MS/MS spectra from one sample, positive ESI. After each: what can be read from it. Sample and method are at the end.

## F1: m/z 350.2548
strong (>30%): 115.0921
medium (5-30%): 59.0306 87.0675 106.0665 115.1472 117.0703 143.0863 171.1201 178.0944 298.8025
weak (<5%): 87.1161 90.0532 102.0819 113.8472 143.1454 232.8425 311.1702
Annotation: Not annotated. RT 653 s.

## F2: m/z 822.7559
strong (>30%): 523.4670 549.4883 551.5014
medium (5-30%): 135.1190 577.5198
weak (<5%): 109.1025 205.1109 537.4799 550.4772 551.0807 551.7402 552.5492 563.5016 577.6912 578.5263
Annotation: Level 3: TG 48:1 | C51H96O6 | [M+NH4]+. RT 633 s.
Peaks: 577.5198 C37H69O4+ | 551.5014 C35H67O4+ | 549.4883 C35H65O4+

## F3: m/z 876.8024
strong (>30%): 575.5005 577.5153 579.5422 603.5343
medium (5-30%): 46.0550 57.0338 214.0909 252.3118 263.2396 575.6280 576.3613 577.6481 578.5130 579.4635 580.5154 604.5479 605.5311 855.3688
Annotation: [M+NH4]+ of TG 52:2, C55H102O6 (rule-based lipid annotation). RT 668 s.
Peaks: 604.5479 C35H74NO6+ | 603.5343 C39H71O4+ | 579.4635 C35H63O6+ | 578.5130 C36H68NO4+ | 575.5005 C37H67O4+ | 57.0338 C3H5O+

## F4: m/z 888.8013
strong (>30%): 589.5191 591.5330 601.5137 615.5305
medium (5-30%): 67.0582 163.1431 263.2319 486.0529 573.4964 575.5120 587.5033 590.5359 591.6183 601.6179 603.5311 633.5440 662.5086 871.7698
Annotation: Lipid: TG 53:3 (C56H102O6, [M+NH4]+). RT 651 s.
Peaks: 871.7698 C56H103O6+ (loss of NH3) | 633.5440 C40H73O5+ | 603.5311 C39H71O4+ | 591.5330 C38H71O4+ | 590.5359 C34H72NO6+ | 589.5191 C38H69O4+ | 587.5033 C38H67O4+

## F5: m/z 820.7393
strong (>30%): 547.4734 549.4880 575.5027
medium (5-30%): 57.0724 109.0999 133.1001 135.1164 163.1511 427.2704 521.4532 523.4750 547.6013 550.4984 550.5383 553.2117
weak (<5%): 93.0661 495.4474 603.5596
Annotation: Lipid: TG 48:2 (C51H94O6, [M+NH4]+). RT 609 s.
Peaks: 575.5027 C37H67O4+ | 549.4880 C35H65O4+ | 547.4734 C35H63O4+ | 135.1164 C10H15+ | 133.1001 C10H13+

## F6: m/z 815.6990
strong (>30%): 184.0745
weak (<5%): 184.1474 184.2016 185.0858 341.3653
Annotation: [M+H]+ of SM 42:1;O2, C47H95N2O6P (rule-based lipid annotation). RT 454 s.
Peaks: 184.0745 C12H10NO+

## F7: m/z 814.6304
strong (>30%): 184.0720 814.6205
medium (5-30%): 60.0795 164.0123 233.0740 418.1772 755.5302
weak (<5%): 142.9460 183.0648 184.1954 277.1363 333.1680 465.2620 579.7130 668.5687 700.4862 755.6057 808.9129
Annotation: Fragments are those of a phosphatidylcholine. Mass fits PC 38:2, C46H88NO8P, as [M+H]+. Only the total of carbons and double bonds is known. RT 383 s.
Peaks: 465.2620 C22H42O8P+ | 184.0720 C5H15NO4P+

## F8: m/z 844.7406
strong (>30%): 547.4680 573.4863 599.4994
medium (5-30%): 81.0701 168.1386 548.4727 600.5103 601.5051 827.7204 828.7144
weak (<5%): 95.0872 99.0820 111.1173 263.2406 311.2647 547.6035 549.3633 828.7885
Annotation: triacylglycerol; TG 50:4; C53H94O6; [M+NH4]+. RT 588 s.
Peaks: 573.4863 C37H65O4+ | 168.1386 C10H18NO+ | 81.0701 C6H9+

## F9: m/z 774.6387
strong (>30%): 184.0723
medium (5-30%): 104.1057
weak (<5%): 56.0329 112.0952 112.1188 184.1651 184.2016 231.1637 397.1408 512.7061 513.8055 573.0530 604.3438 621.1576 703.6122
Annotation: Level 3: PC O-36:1 | C44H88NO7P | [M+H]+. RT 406 s.
Peaks: 184.0723 C5H15NO4P+

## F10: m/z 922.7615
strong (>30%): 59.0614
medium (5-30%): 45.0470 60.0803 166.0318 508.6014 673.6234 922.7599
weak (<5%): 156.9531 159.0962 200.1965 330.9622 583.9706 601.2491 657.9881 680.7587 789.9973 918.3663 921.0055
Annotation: Unknown. RT 575 s.

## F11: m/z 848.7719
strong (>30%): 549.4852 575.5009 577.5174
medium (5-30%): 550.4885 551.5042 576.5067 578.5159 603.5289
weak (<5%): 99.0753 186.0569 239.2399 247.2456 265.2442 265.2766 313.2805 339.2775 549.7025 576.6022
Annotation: [M+NH4]+ of TG 50:2, C53H98O6 (rule-based lipid annotation). RT 635 s.
Peaks: 578.5159 C36H68NO4+ | 577.5174 C37H69O4+ | 575.5009 C37H67O4+ | 551.5042 C35H67O4+ | 549.4852 C35H65O4+

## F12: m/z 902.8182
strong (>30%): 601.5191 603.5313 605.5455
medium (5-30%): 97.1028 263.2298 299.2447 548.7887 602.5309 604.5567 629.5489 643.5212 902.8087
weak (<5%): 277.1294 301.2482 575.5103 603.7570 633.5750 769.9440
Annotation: Level 3: TG 54:3 | C57H104O6 | [M+NH4]+. RT 668 s.
Peaks: 902.8087 C57H108NO6+ precursor | 629.5489 C41H73O4+ | 603.5313 C39H71O4+ | 601.5191 C39H69O4+

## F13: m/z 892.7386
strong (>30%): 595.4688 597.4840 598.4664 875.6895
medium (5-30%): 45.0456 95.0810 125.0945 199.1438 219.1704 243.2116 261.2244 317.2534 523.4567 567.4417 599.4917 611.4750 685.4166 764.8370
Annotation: triacylglycerol; TG 54:8; C57H94O6; [M+NH4]+. RT 549 s.
Peaks: 595.4688 C39H63O4+ | 567.4417 C37H59O4+

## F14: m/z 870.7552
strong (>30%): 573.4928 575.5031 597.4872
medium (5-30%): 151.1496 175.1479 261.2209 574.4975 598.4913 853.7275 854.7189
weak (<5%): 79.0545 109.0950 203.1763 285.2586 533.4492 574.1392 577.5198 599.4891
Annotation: The ion is C55H100NO6+. Class: Glycerolipids. RT 598 s.
Peaks: 854.7189 C54H96NO6+ (loss of CH4) | 853.7275 C55H97O6+ (loss of NH3) | 597.4872 C39H65O4+ | 575.5031 C37H67O4+ | 261.2209 C18H29O+ | 175.1479 C13H19+ | 79.0545 C6H7+

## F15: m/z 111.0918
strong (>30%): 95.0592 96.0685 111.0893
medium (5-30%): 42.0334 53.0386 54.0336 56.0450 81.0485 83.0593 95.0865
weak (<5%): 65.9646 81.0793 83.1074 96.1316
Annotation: The ion is C6H11N2+. Class: Azoles. RT 449 s.
Peaks: 95.0592 C5H7N2+ (loss of CH4) | 83.0593 C4H7N2+ (loss of C2H4) | 54.0336 C3H4N+ (loss of C3H7N) | 53.0386 C4H5+ (loss of C2H6N2) | 42.0334 C2H4N+ (loss of C4H7N)

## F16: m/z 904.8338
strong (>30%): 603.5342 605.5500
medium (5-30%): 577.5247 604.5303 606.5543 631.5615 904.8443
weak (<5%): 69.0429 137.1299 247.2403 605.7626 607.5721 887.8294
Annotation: Level 3: TG 54:2 | C57H106O6 | [M+NH4]+. Only the total of carbons and double bonds is known. RT 682 s.
Peaks: 605.5500 C39H73O4+ | 604.5303 C38H70NO4+ | 603.5342 C39H71O4+

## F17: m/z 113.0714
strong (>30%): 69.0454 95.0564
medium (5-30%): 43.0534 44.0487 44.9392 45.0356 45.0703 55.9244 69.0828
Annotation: Likely formula C5H8N2O ([M+H]+, ion C5H9N2O+). RT 448 s.
Possible structures for C5H8N2O [M+H]+ (probability): OCCn1ccnc1, p=0.39 | 2-pyrazol-1-ylethanol, OCCn1cccn1, p=0.06 | not listed, p=0.55
Peaks: 69.0454 C3H5N2+ (loss of C2H4O) | 45.0703 C3H9+ (loss of C2N2O) | 44.0487 C2H6N+ (loss of C3H3NO) | 43.0534 C3H7+ (loss of C2H2N2O)

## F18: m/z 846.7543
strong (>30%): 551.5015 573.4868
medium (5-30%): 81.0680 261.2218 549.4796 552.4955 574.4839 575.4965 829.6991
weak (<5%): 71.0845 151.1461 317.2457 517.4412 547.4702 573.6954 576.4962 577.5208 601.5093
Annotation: Lipid: TG 50:3 (C53H96O6, [M+NH4]+). RT 620 s.
Peaks: 574.4839 C36H64NO4+ | 573.4868 C37H65O4+ | 552.4955 C34H66NO4+ | 551.5015 C35H67O4+ | 317.2457 C21H33O2+ | 261.2218 C18H29O+

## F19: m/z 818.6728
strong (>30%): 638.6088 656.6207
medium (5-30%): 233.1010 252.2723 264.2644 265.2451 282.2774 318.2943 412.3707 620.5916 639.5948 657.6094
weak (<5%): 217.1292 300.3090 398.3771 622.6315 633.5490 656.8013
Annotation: Likely formula C46H91NO10 ([M+H]+, ion C46H92NO10+). RT 404 s.
Peaks: 638.6088 C40H80NO4+ | 398.3771 C28H48N+ | 282.2774 C18H36NO+ | 233.1010 C10H17O6+

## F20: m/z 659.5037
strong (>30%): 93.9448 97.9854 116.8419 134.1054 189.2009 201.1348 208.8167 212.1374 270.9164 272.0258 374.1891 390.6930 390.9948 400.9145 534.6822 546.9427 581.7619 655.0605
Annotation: No annotation. RT 429 s.

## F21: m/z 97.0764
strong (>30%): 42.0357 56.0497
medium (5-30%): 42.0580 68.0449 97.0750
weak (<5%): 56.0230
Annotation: The ion is C5H9N2+. RT 688 s.
Peaks: 97.0750 C5H9N2+ precursor | 56.0497 C3H6N+ (loss of C2H3N)

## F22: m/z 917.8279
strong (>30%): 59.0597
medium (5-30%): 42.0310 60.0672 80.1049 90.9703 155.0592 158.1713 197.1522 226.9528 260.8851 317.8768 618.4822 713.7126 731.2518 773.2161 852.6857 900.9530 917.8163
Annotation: The ion is C57H109N2O6+. This ion alone may not settle the call. RT 668 s.
Peaks: 917.8163 C57H109N2O6+ precursor | 155.0592 C10H7N2+ | 59.0597 C2H7N2+

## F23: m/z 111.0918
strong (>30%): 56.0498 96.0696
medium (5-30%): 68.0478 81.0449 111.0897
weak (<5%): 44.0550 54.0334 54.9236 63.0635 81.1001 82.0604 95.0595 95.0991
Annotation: The ion is C6H11N2+. Class: Azoles. RT 415 s.
Peaks: 95.0595 C5H7N2+ (loss of CH4) | 81.0449 C4H5N2+ (loss of C2H6) | 56.0498 C3H6N+ (loss of C3H5N) | 54.0334 C3H4N+ (loss of C3H7N)

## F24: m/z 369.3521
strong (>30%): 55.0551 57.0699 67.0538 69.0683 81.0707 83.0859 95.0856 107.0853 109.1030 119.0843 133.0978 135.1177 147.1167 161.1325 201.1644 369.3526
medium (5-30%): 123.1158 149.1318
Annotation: The ion is C27H45+. Class: Steroids and steroid derivatives. RT 740 s.
Peaks: 369.3526 C27H45+ precursor | 201.1644 C15H21+ | 161.1325 C12H17+ | 149.1318 C11H17+ | 147.1167 C11H15+ | 123.1158 C9H15+ | 107.0853 C8H11+ | 95.0856 C7H11+ | 83.0859 C6H11+ | 81.0707 C6H9+ | 67.0538 C5H7+ | 57.0699 C4H9+ | 55.0551 C4H7+

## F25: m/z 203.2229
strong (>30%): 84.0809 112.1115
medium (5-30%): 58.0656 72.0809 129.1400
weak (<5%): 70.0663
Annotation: Level 2: Spermine | C10H26N4 | [M+H]+ | NCCCNCCCCNCCCN. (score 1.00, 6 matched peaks). RT 759 s.
Peaks: 84.0809 C5H10N+ | 72.0809 C4H10N+ | 58.0656 C3H8N+

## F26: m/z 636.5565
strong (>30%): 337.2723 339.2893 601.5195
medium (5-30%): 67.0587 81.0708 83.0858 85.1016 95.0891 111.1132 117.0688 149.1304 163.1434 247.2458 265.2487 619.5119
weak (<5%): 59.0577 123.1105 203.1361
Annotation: diacylglycerol; DG 18:1_18:2; C39H70O5; [M+NH4]+. Double-bond positions are not determined. RT 396 s.
Peaks: 601.5195 C39H69O4+ (loss of H2O + NH3) | 339.2893 C21H39O3+ | 337.2723 C21H37O3+ | 117.0688 C9H9+ | 85.1016 C6H13+ | 83.0858 C6H11+

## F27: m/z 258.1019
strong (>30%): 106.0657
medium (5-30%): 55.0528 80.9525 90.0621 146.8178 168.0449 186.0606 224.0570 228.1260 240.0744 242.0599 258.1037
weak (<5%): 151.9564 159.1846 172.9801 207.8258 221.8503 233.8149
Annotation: Not annotated. RT 412 s.

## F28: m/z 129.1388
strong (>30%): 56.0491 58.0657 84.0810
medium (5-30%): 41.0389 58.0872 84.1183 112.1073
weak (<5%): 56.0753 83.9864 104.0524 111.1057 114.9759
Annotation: The ion is C7H17N2+. Class: Organonitrogen compounds. RT 760 s.
Possible structures for C7H16N2 [M+H]+ (probability): 3-pyrrolidin-1-ylpropan-1-amine, NCCCN1CCCC1, p=0.38 | not listed, p=0.62
Peaks: 84.0810 C5H10N+ (loss of C2H7N) | 58.0657 C3H8N+ (loss of C4H9N) | 56.0491 C3H6N+ (loss of C4H11N) | 41.0389 C3H5+ (loss of C4H12N2)

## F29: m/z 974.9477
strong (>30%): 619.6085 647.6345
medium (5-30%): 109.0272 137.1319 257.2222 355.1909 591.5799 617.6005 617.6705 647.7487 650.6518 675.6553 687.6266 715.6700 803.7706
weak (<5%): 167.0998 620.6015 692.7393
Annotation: Likely formula C63H120O5 ([M+NH4]+, ion C63H124NO5+). Class: Glycerolipids. RT 730 s.
Peaks: 647.6345 C43H83O3+ | 137.1319 C10H17+ | 109.0272 C6H5O2+

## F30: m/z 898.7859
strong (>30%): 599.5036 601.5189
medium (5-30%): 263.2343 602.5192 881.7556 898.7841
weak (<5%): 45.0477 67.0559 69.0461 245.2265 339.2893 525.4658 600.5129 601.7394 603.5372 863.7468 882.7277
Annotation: [M+NH4]+ of TG 54:5, C57H100O6 (rule-based lipid annotation). Only the total of carbons and double bonds is known. RT 615 s.
Peaks: 898.7841 C57H104NO6+ precursor | 881.7556 C57H101O6+ (loss of NH3) | 601.5189 C39H69O4+ | 599.5036 C39H67O4+ | 339.2893 C21H39O3+

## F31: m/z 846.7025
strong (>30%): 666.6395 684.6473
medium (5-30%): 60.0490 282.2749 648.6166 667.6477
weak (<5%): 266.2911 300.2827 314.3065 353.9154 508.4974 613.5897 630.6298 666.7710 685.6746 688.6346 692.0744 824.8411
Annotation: Likely formula C48H95NO10 ([M+H]+, ion C48H96NO10+). Class: Sphingolipids. RT 442 s.
Peaks: 684.6473 C42H86NO5+ | 666.6395 C42H84NO4+ | 648.6166 C46H80O+•

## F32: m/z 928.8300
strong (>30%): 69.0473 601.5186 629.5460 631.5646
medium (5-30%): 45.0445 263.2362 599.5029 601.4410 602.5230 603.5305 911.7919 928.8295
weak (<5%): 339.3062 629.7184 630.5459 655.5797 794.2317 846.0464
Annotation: Lipid: TG 56:4 (C59H106O6, [M+NH4]+). RT 662 s.
Peaks: 928.8295 C59H110NO6+ precursor | 631.5646 C41H75O4+ | 630.5459 C40H72NO4+ | 601.5186 C39H69O4+ | 599.5029 C39H67O4+ | 263.2362 C18H31O+

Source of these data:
Species: Mus musculus
Sample: method: Q-TOF positive mode, MS/MS, CSH column
Dataset: Metabolomics Workbench ST000321 - GNPS - Effects of LGG on current drinkers gut metabolism
